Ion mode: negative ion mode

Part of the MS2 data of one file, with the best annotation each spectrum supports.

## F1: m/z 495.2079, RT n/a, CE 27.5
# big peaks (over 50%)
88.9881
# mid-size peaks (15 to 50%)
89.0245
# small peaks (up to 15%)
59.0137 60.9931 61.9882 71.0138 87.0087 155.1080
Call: Tentative composition C21H35O13-. (p = 0.66).
Peaks: 59.0137 C2H3O2-; 60.9931 CHO3-; 88.9881 C2HO4-; 89.0245 C3H5O3-

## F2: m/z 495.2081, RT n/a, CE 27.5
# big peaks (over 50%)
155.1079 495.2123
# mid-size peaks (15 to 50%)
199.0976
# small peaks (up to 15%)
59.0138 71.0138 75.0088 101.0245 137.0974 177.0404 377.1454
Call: Unassigned.

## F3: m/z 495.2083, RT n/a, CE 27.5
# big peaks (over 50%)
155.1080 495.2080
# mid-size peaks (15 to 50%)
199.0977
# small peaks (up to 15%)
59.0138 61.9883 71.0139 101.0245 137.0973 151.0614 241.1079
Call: Ion formula C21H35O13-; adduct and structure open. (p = 0.99).
Peaks: 59.0138 C2H3O2-; 71.0139 C3H3O2-; 101.0245 C4H5O3-; 137.0973 C9H13O-; 151.0614 C5H11O5-; 155.1080 C9H15O2-; 199.0977 C10H15O4-; 241.1079 C12H17O5-; 495.2080 C21H35O13- (precursor)

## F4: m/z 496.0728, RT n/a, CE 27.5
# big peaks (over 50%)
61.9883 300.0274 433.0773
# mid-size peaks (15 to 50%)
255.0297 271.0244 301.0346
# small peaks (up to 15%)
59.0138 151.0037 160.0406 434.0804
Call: Precursor ion composition C20H18NO14-; no structure assigned.
Peaks: 59.0138 C2H3O2-; 160.0406 C9H6NO2-; 300.0274 C15H8O7-•; 301.0346 C15H9O7- (C5H9NO7 lost)

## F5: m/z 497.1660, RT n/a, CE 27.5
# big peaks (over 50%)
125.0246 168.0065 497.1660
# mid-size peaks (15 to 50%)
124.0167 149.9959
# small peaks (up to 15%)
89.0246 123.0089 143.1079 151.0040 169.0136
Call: Level 3: C23H30O12 | [M-H]- | cypellocarpin A or isomer | CC(C)(O)C1CC=C(C(=O)OCC2OC(Oc3cc(C(=O)O)cc(O)c3O)C(O)C(O)C2O)CC1.
Peaks: 124.0167 C6H4O3-•; 125.0246 C6H5O3-; 168.0065 C7H4O5-•; 169.0136 C7H5O5-; 497.1660 C23H29O12- (precursor)

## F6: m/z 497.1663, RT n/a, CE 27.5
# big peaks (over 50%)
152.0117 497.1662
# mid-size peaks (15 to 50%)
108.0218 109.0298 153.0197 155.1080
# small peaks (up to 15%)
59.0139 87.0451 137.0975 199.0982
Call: Likely formula C23H30O12 ([M-H]-, ion C23H29O12-). (p = 0.99).
Peaks: 59.0139 C2H3O2-; 87.0451 C4H7O2-; 108.0218 C6H4O2-•; 109.0298 C6H5O2-; 137.0975 C9H13O-; 152.0117 C7H4O4-•; 153.0197 C7H5O4-; 155.1080 C9H15O2-; 199.0982 C10H15O4-; 497.1662 C23H29O12- (precursor)

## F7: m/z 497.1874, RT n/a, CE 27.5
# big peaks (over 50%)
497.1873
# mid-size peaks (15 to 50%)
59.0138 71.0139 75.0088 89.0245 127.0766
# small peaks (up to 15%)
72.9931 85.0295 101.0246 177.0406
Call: Formula only (level 4): ion C20H33O14-; adduct uncertain.
Peaks: 59.0138 C2H3O2-; 71.0139 C3H3O2-; 72.9931 C2HO3-; 75.0088 C2H3O3-; 85.0295 C4H5O2-; 89.0245 C3H5O3-; 101.0246 C4H5O3-; 127.0766 C7H11O2-; 177.0406 C6H9O6-; 497.1873 C20H33O14- (precursor)

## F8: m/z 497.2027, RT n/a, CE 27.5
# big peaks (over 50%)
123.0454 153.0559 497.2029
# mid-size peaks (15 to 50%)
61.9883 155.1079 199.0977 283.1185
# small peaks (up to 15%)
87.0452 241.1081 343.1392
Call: Ion formula C24H33O11-; adduct and structure open. (p = 0.99).
Peaks: 87.0452 C4H7O2-; 123.0454 C7H7O2-; 153.0559 C8H9O3-; 155.1079 C9H15O2-; 199.0977 C10H15O4-; 241.1081 C12H17O5-; 283.1185 C14H19O6-; 343.1392 C16H23O8- (C8H10O3 lost); 497.2029 C24H33O11- (precursor)

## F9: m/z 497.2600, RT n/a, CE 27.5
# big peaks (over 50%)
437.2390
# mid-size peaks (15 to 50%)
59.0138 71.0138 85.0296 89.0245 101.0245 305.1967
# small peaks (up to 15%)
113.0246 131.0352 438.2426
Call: Ion formula C22H41O12-; adduct and structure open. (p = 0.98).
Peaks: 59.0138 C2H3O2-; 71.0138 C3H3O2-; 85.0296 C4H5O2-; 89.0245 C3H5O3-; 101.0245 C4H5O3-; 113.0246 C5H5O3-; 131.0352 C5H7O4-; 305.1967 C15H29O6- (C7H12O6 lost); 437.2390 C20H37O10- (C2H4O2 lost)

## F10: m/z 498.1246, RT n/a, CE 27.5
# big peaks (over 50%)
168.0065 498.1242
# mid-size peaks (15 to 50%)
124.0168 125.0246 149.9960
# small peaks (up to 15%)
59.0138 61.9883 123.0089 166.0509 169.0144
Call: Ion formula C21H24NO13-; adduct and structure open. (p = 0.98).
Peaks: 59.0138 C2H3O2-; 124.0168 C6H4O3-•; 125.0246 C6H5O3-; 166.0509 C8H8NO3-; 168.0065 C7H4O5-•; 169.0144 C7H5O5-; 498.1242 C21H24NO13- (precursor)

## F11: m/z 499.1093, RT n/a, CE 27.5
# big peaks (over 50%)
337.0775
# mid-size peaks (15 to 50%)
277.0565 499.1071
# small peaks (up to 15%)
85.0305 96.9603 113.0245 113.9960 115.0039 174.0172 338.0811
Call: Likely formula C21H24O14 ([M-H]-, ion C21H23O14-). (p = 0.96).
Peaks: 85.0305 C4H5O2-; 113.0245 C5H5O3-; 113.9960 C4H2O4-•; 115.0039 C4H3O4-; 174.0172 C6H6O6-•; 277.0565 C10H13O9-; 337.0775 C12H17O11- (C9H6O3 lost); 499.1071 C21H23O14- (precursor)

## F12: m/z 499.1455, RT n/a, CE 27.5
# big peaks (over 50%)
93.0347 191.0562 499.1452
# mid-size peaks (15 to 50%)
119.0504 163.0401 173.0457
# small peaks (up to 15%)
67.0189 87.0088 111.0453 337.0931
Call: Likely formula C22H28O13 ([M-H]-, ion C22H27O13-). (p = 1.00).
Peaks: 67.0189 C4H3O-; 87.0088 C3H3O3-; 93.0347 C6H5O-; 111.0453 C6H7O2-; 119.0504 C8H7O-; 163.0401 C9H7O3-; 173.0457 C7H9O5-; 191.0562 C7H11O6-; 337.0931 C16H17O8- (C6H10O5 lost); 499.1452 C22H27O13- (precursor)

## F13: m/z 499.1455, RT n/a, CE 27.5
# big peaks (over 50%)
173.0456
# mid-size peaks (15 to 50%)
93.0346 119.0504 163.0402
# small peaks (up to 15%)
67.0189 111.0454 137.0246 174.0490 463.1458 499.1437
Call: Likely formula C22H28O13 ([M-H]-, ion C22H27O13-). Class: Organooxygen compounds. (p = 1.00).
Peaks: 67.0189 C4H3O-; 93.0346 C6H5O-; 111.0454 C6H7O2-; 119.0504 C8H7O-; 137.0246 C7H5O3-; 163.0402 C9H7O3-; 173.0456 C7H9O5-; 499.1437 C22H27O13- (precursor)

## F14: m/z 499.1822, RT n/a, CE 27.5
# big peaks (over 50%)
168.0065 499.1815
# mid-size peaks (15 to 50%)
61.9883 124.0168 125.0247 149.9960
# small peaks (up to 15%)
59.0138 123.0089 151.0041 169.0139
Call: Ion formula C23H31O12-; adduct and structure open. (p = 1.00).
Peaks: 59.0138 C2H3O2-; 124.0168 C6H4O3-•; 125.0247 C6H5O3-; 168.0065 C7H4O5-•; 169.0139 C7H5O5-; 499.1815 C23H31O12- (precursor)

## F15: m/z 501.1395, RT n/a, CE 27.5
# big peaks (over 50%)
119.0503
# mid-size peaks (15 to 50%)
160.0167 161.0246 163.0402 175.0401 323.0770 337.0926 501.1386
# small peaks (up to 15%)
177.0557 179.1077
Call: Ion formula C25H25O11-; adduct and structure open. (p = 1.00).
Peaks: 119.0503 C8H7O-; 161.0246 C9H5O3-; 163.0402 C9H7O3-; 175.0401 C10H7O3-; 177.0557 C10H9O3-; 179.1077 C11H15O2-; 323.0770 C15H15O8- (C10H10O3 lost); 337.0926 C16H17O8- (C9H8O3 lost); 501.1386 C25H25O11- (precursor)

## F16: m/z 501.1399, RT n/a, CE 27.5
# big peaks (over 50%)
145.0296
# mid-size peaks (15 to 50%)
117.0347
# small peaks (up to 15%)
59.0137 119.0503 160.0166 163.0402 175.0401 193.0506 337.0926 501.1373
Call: Likely formula C25H26O11 ([M-H]-, ion C25H25O11-). Class: Cinnamic acids and derivatives. (p = 1.00).
Peaks: 59.0137 C2H3O2-; 117.0347 C8H5O-; 119.0503 C8H7O-; 145.0296 C9H5O2-; 163.0402 C9H7O3-; 175.0401 C10H7O3-; 193.0506 C10H9O4-; 337.0926 C16H17O8- (C9H8O3 lost); 501.1373 C25H25O11- (precursor)

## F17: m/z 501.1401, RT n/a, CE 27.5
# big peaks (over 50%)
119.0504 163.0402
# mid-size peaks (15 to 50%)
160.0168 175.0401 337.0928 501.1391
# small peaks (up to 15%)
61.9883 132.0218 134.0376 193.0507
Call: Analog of 2-({6-O-[(2E)-3-(4-Hydroxyphenyl)-2-propenoyl]-beta-D-glucopyranosyl}oxy)-3-phenylacrylic acid (O=C(C=Cc1ccc(O)cc1)OCC1OC(OC(=Cc2ccccc2)C(=O)O)C(O)C(O)C1O); mass difference +30.0106, +CH2O. Formula C25H26O11, [M-H]-. Treat the relationship as a lead only.
Peaks: 119.0504 C8H7O-; 163.0402 C9H7O3-; 175.0401 C10H7O3-; 193.0507 C10H9O4-; 337.0928 C16H17O8- (C9H8O3 lost); 501.1391 C25H25O11- (precursor)

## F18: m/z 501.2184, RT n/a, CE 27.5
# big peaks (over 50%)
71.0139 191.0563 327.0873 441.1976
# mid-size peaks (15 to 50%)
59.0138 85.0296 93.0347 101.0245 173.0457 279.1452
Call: Likely formula C18H34O12 ([M+CH3COO]-, ion C20H37O14-). (p = 0.97).
Peaks: 59.0138 C2H3O2-; 71.0139 C3H3O2-; 85.0296 C4H5O2-; 93.0347 C6H5O-; 101.0245 C4H5O3-; 173.0457 C7H9O5-; 191.0563 C7H11O6-; 279.1452 C12H23O7-; 441.1976 C18H33O12- (C2H4O2 lost)

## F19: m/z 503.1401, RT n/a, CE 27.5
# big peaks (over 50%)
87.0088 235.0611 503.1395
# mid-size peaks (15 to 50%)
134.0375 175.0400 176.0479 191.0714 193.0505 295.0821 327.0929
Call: Ion formula C21H27O14-; adduct and structure open. (p = 1.00).
Peaks: 87.0088 C3H3O3-; 134.0375 C8H6O2-•; 175.0400 C10H7O3-; 176.0479 C10H8O3-•; 191.0714 C11H11O3-; 193.0505 C10H9O4-; 235.0611 C12H11O5-; 295.0821 C14H15O7-; 327.0929 C11H19O11- (C10H8O3 lost); 503.1395 C21H27O14- (precursor)

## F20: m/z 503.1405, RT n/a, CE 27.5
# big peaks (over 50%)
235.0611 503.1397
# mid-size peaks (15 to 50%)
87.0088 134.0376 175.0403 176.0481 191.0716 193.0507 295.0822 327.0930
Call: Likely formula C21H28O14 ([M-H]-, ion C21H27O14-). (p = 1.00).
Peaks: 87.0088 C3H3O3-; 134.0376 C8H6O2-•; 175.0403 C10H7O3-; 176.0481 C10H8O3-•; 191.0716 C11H11O3-; 193.0507 C10H9O4-; 235.0611 C12H11O5-; 295.0822 C14H15O7-; 327.0930 C11H19O11- (C10H8O3 lost); 503.1397 C21H27O14- (precursor)

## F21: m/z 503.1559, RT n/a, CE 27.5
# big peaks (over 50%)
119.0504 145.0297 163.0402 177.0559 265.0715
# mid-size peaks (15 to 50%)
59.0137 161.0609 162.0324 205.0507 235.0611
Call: Level 3: related to the [M-H]- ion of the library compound, C=C1C(O)CC2C(C(=O)O)=COC(OC3OC(COC(=O)C=Cc4ccc(O)cc4)C(O)C(O)C3O)C12, with -O (-15.9949 Da). Likely C25H28O11, observed as [M-H]-. Treat the relationship as a lead only.
Peaks: 59.0137 C2H3O2-; 119.0504 C8H7O-; 145.0297 C9H5O2-; 161.0609 C10H9O2-; 162.0324 C9H6O3-•; 163.0402 C9H7O3-; 177.0559 C10H9O3-; 205.0507 C11H9O4-; 235.0611 C12H11O5-; 265.0715 C13H13O6-

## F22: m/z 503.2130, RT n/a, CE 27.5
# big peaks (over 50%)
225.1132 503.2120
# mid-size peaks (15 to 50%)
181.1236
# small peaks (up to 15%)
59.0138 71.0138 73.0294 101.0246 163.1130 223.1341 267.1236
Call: Ion formula C23H35O12-; adduct and structure open. (p = 1.00).
Peaks: 59.0138 C2H3O2-; 71.0138 C3H3O2-; 73.0294 C3H5O2-; 101.0246 C4H5O3-; 163.1130 C11H15O-; 181.1236 C11H17O2-; 223.1341 C13H19O3-; 225.1132 C12H17O4-; 267.1236 C14H19O5-; 503.2120 C23H35O12- (precursor)

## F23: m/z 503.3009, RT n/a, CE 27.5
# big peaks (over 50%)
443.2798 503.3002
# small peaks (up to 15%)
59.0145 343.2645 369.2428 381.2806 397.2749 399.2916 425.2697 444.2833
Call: Ion formula C29H43O7-; adduct and structure open. (p = 0.95).
Peaks: 59.0145 C2H3O2-; 343.2645 C23H35O2- (C6H8O5 lost); 369.2428 C24H33O3- (C5H10O4 lost); 381.2806 C26H37O2- (C3H6O5 lost); 397.2749 C26H37O3- (C3H6O4 lost); 399.2916 C26H39O3- (C3H4O4 lost); 425.2697 C27H37O4- (C2H6O3 lost); 443.2798 C27H39O5- (C2H4O2 lost); 503.3002 C29H43O7- (precursor)

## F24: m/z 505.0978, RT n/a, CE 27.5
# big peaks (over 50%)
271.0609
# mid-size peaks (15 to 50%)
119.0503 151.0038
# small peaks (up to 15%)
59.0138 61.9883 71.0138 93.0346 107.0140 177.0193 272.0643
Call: Ion formula C23H21O13-; adduct and structure open. (p = 0.99).
Peaks: 59.0138 C2H3O2-; 71.0138 C3H3O2-; 93.0346 C6H5O-; 119.0503 C8H7O-; 177.0193 C9H5O4-; 271.0609 C15H11O5-

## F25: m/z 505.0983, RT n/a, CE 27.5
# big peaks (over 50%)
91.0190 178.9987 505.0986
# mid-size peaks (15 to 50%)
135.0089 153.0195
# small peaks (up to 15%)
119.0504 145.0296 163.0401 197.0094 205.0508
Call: Likely formula C23H22O13 ([M-H]-, ion C23H21O13-). (p = 1.00).
Peaks: 119.0504 C8H7O-; 145.0296 C9H5O2-; 153.0195 C7H5O4-; 163.0401 C9H7O3-; 197.0094 C8H5O6-; 205.0508 C11H9O4-; 505.0986 C23H21O13- (precursor)

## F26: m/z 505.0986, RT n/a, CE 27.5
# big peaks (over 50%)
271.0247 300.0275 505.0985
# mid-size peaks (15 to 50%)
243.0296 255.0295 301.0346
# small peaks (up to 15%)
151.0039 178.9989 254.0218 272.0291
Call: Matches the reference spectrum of Quercetin-3-O-glucosyl-6''-acetate. Formula C23H22O13, ion [M-H]-, structure CC(=O)OCC1OC(Oc2c(-c3ccc(O)c(O)c3)oc3cc(O)cc(O)c3c2=O)C(O)C(O)C1O. Regioisomers cannot be ruled out by MS2.
Peaks: 243.0296 C13H7O5-; 300.0275 C15H8O7-•; 301.0346 C15H9O7-; 505.0985 C23H21O13- (precursor)

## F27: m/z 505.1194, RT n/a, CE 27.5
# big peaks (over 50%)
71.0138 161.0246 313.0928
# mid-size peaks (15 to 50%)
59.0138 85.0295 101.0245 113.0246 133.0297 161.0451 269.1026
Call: Formula only (level 4): C20H26O15, [M-H]-.
Peaks: 59.0138 C2H3O2-; 71.0138 C3H3O2-; 85.0295 C4H5O2-; 101.0245 C4H5O3-; 113.0246 C5H5O3-; 133.0297 C8H5O2-; 161.0246 C9H5O3-; 161.0451 C6H9O5-; 269.1026 C13H17O6-; 313.0928 C14H17O8- (C6H8O7 lost)

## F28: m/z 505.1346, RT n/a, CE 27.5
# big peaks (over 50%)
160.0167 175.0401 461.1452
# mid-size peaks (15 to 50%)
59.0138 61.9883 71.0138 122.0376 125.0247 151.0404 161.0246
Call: Ion formula C24H25O12-; adduct and structure open. (p = 0.93).
Peaks: 59.0138 C2H3O2-; 71.0138 C3H3O2-; 122.0376 C7H6O2-•; 125.0247 C6H5O3-; 151.0404 C8H7O3-; 161.0246 C9H5O3-; 175.0401 C10H7O3-; 461.1452 C23H25O10- (CO2 lost)

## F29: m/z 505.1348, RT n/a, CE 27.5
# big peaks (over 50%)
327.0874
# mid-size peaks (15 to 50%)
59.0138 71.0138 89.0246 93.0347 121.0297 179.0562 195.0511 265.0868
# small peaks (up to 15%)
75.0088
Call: Tentative composition C24H25O12-. (p = 0.83).
Peaks: 59.0138 C2H3O2-; 71.0138 C3H3O2-; 75.0088 C2H3O3-; 89.0246 C3H5O3-; 93.0347 C6H5O-; 121.0297 C7H5O2-; 179.0562 C6H11O6-; 195.0511 C6H11O7-; 265.0868 C17H13O3-; 327.0874 C18H15O6- (C6H10O6 lost)

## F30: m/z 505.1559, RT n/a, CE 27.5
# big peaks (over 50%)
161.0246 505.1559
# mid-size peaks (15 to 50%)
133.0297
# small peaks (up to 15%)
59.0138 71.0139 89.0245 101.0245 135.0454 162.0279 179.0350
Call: Ion formula C21H29O14-; adduct and structure open. (p = 1.00).
Peaks: 59.0138 C2H3O2-; 71.0139 C3H3O2-; 89.0245 C3H5O3-; 133.0297 C8H5O2-; 135.0454 C8H7O2-; 161.0246 C9H5O3-; 179.0350 C9H7O4-; 505.1559 C21H29O14- (precursor)

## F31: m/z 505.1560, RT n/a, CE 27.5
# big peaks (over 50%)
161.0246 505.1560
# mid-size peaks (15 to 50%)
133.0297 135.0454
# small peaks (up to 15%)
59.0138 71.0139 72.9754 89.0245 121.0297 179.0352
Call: Ion formula C21H29O14-; adduct and structure open. Class: Fatty Acyls. (p = 1.00).
Peaks: 59.0138 C2H3O2-; 71.0139 C3H3O2-; 89.0245 C3H5O3-; 121.0297 C7H5O2-; 133.0297 C8H5O2-; 135.0454 C8H7O2-; 161.0246 C9H5O3-; 179.0352 C9H7O4-; 505.1560 C21H29O14- (precursor)

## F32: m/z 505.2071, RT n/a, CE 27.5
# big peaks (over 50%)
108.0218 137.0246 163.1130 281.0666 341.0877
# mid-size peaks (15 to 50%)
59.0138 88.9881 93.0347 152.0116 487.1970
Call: Ion formula C26H33O10-; adduct and structure open. (p = 0.96).
Peaks: 59.0138 C2H3O2-; 88.9881 C2HO4-; 93.0347 C6H5O-; 108.0218 C6H4O2-•; 137.0246 C7H5O3-; 152.0116 C7H4O4-•; 163.1130 C11H15O-; 281.0666 C13H13O7-; 341.0877 C15H17O9- (C11H16O lost); 487.1970 C26H31O9- (H2O lost)

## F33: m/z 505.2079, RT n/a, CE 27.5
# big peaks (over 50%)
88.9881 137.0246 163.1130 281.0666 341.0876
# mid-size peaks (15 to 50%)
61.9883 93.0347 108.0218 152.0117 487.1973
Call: Ion formula C26H33O10-; adduct and structure open. (p = 0.96).
Peaks: 88.9881 C2HO4-; 93.0347 C6H5O-; 108.0218 C6H4O2-•; 137.0246 C7H5O3-; 152.0117 C7H4O4-•; 163.1130 C11H15O-; 281.0666 C13H13O7-; 341.0876 C15H17O9- (C11H16O lost); 487.1973 C26H31O9- (H2O lost)

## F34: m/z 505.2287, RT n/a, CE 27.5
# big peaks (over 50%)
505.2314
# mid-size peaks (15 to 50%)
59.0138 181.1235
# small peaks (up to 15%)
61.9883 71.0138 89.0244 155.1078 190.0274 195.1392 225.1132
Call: Tentative composition C23H37O12-. (p = 0.89).
Peaks: 59.0138 C2H3O2-; 71.0138 C3H3O2-; 89.0244 C3H5O3-; 155.1078 C9H15O2-; 181.1235 C11H17O2-; 190.0274 C10H6O4-•; 195.1392 C12H19O2-; 225.1132 C12H17O4-; 505.2314 C23H37O12- (precursor)

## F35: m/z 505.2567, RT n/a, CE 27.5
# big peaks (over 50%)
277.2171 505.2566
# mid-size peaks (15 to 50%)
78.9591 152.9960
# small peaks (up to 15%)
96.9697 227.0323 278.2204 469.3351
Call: Level 3: LPG 18:3 | C24H43O9P | [M-H]-.
Peaks: 78.9591 O3P-; 152.9960 C3H6O5P-; 227.0323 C6H12O7P-; 277.2171 C18H29O2-; 505.2566 C24H42O9P- (precursor)

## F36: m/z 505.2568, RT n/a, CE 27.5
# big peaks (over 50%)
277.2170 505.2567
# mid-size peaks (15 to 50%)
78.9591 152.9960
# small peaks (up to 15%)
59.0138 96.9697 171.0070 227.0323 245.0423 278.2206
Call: [M-H]- of LPG 18:3, C24H43O9P (rule-based lipid annotation).
Peaks: 78.9591 O3P-; 152.9960 C3H6O5P-; 227.0323 C6H12O7P-; 277.2170 C18H29O2-; 505.2567 C24H42O9P- (precursor)

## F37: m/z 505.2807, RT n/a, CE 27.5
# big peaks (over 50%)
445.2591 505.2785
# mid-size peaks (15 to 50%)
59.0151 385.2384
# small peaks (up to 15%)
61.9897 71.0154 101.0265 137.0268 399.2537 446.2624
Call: Ion formula C28H41O8-; adduct and structure open. (p = 0.96).
Peaks: 385.2384 C24H33O4- (C4H8O4 lost); 399.2537 C25H35O4- (C3H6O4 lost); 445.2591 C26H37O6- (C2H4O2 lost); 505.2785 C28H41O8- (precursor)

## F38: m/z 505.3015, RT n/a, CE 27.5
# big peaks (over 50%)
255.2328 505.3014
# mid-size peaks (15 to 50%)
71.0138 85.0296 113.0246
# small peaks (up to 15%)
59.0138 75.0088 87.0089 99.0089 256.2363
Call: Likely formula C25H46O10 ([M-H]-, ion C25H45O10-). Class: Fatty Acyls. (p = 0.99).
Peaks: 59.0138 C2H3O2-; 71.0138 C3H3O2-; 75.0088 C2H3O3-; 85.0296 C4H5O2-; 87.0089 C3H3O3-; 99.0089 C4H3O3-; 113.0246 C5H5O3-; 255.2328 C16H31O2-; 505.3014 C25H45O10- (precursor)
Candidates for C25H46O10 [M-H]-, with the chance of each: CCCCCCCCCCCCCCCC(=O)OCC(O)COC1OC(C(=O)O)C(O)C(O)C1O (in silico): 9%; CCCCCCCCCCCCCCCC(=O)OCC(CO)OC1OC(C(=O)O)C(O)C(O)C1O (in silico): 5%; none of these: 86%
